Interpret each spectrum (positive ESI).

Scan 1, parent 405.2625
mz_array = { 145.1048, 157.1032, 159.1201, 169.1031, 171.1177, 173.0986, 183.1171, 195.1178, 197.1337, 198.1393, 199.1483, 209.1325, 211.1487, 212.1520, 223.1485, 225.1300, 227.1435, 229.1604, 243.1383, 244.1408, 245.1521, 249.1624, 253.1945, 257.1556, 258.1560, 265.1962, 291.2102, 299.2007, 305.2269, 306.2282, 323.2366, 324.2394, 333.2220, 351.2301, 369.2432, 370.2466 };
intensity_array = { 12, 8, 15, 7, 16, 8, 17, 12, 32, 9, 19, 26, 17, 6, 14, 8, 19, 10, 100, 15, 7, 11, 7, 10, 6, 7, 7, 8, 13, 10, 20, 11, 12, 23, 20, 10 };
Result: Formula C24H36O5, ion [M+H]+. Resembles 3a-7,12-diketo-cholanic-acid (CC(CCC(=O)O)C1CCC2C3C(=O)CC4CC(O)CCC4(C)C3CC(=O)C12C) but not peak for peak; possibly an isomer. Class: Lipids and lipid-like molecules / Steroids and steroid derivatives. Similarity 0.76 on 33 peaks. RT 536 s.
Annotated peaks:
- 369.2432: C24H33O3+ loss of 2 H2O
- 351.2301: C24H31O2+ loss of 3 H2O
- 333.2220: C24H29O+ loss of H8O4
- 323.2366: C23H31O+ loss of CH6O4
- 305.2269: C23H29+ loss of CH8O5
- 291.2102: C22H27+ loss of C2H10O5
- 257.1556: C17H21O2+ loss of C7H16O3
- 243.1383: C16H19O2+ loss of C8H18O3
- 229.1604: C16H21O+ loss of C8H16O4
- 227.1435: C16H19O+ loss of C8H18O4
- 211.1487: C16H19+ loss of C8H18O5
- 209.1325: C16H17+ loss of C8H20O5
- 199.1483: C15H19+
- 197.1337: C15H17+
- 195.1178: C15H15+
- 183.1171: C14H15+
- 171.1177: C13H15+
- 169.1031: C13H13+
- 157.1032: C12H13+

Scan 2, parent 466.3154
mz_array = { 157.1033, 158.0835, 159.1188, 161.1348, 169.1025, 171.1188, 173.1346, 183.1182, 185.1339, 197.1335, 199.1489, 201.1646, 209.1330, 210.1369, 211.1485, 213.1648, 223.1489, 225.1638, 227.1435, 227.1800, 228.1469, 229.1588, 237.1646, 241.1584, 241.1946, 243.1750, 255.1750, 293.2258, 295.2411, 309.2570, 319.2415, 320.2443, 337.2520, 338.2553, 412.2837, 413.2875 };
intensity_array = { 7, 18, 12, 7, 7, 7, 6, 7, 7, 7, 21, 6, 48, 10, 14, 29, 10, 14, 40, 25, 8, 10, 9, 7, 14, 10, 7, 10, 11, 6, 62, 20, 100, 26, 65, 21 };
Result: C26H43NO6, [M+H]+: glycocholic acid or an isomer (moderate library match). CC(CCC(=O)NCC(=O)O)C1CCC2C3C(O)CC4CC(O)CCC4(C)C3CC(O)C12C. Belongs to Steroids and steroid derivatives. RT 591 s.
Annotated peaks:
- 412.2837: C26H38NO3+ loss of 3 H2O
- 337.2520: C24H33O+ loss of C2H11NO5
- 319.2415: C24H31+ loss of C2H13NO6
- 243.1750: C17H23O+
- 241.1946: C18H25+
- 241.1584: C17H21O+
- 237.1646: C18H21+
- 229.1588: C16H21O+
- 227.1800: C17H23+
- 227.1435: C16H19O+
- 225.1638: C17H21+
- 223.1489: C17H19+
- 213.1648: C16H21+
- 211.1485: C16H19+
- 209.1330: C16H17+
- 201.1646: C15H21+
- 199.1489: C15H19+
- 197.1335: C15H17+
- 185.1339: C14H17+
- 183.1182: C14H15+
- 173.1346: C13H17+
- 171.1188: C13H15+
- 169.1025: C13H13+
- 161.1348: C12H17+
- 159.1188: C12H15+
- 158.0835: C7H12NO3+
- 157.1033: C12H13+

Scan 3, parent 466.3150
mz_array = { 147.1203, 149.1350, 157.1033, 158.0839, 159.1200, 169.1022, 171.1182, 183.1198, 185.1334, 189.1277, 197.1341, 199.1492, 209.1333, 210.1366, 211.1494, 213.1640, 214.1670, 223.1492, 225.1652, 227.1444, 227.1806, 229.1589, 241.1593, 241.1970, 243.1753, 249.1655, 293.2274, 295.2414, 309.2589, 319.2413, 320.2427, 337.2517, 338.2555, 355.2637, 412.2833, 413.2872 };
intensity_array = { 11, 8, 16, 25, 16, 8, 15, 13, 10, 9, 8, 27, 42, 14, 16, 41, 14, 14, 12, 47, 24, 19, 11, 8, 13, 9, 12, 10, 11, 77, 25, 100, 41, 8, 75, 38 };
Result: Level 3: C26H43NO6 | [M+H]+ | glycocholic acid or isomer | CC(CCC(=O)NCC(=O)O)C1CCC2C3C(O)CC4CC(O)CCC4(C)C3CC(O)C12C The spectrum does not separate it from glycohyocholic acid (CC(CCC(=O)NCC(=O)O)C1CCC2C3C(O)C(O)C4CC(O)CCC4(C)C3CCC12C). Class: Lipids and lipid-like molecules / Steroids and steroid derivatives. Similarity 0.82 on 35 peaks. RT 596 s.
Annotated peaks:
- 413.2872: C23H41O6+ loss of C3H3N
- 337.2517: C24H33O+ loss of C2H11NO5
- 319.2413: C24H31+ loss of C2H13NO6
- 243.1753: C17H23O+
- 241.1970: C18H25+
- 241.1593: C17H21O+
- 229.1589: C16H21O+
- 227.1806: C17H23+
- 227.1444: C16H19O+
- 225.1652: C17H21+
- 223.1492: C17H19+
- 213.1640: C16H21+
- 211.1494: C16H19+
- 209.1333: C16H17+
- 199.1492: C15H19+
- 197.1341: C15H17+
- 185.1334: C14H17+
- 171.1182: C13H15+
- 169.1022: C13H13+
- 157.1033: C12H13+

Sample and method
Sample origin: Streptomyces
MS platform: Bruker maXis ESI Quadrupole TOF
Preparation in this study: Strains grown on YPM agar up to 14 days; agar cores extracted with MeOH, SPE (Evolute ABN), C18 UPLC with water/MeOH 0.1% formic acid gradient, Bruker maXis Q-TOF positive ESI, m/z 150-1550.
Extract: methanol, solid phase extraction
Medium: YPM agar
Material: agar culture extract
Tags: Streptomyces, Insect-associated
MassIVE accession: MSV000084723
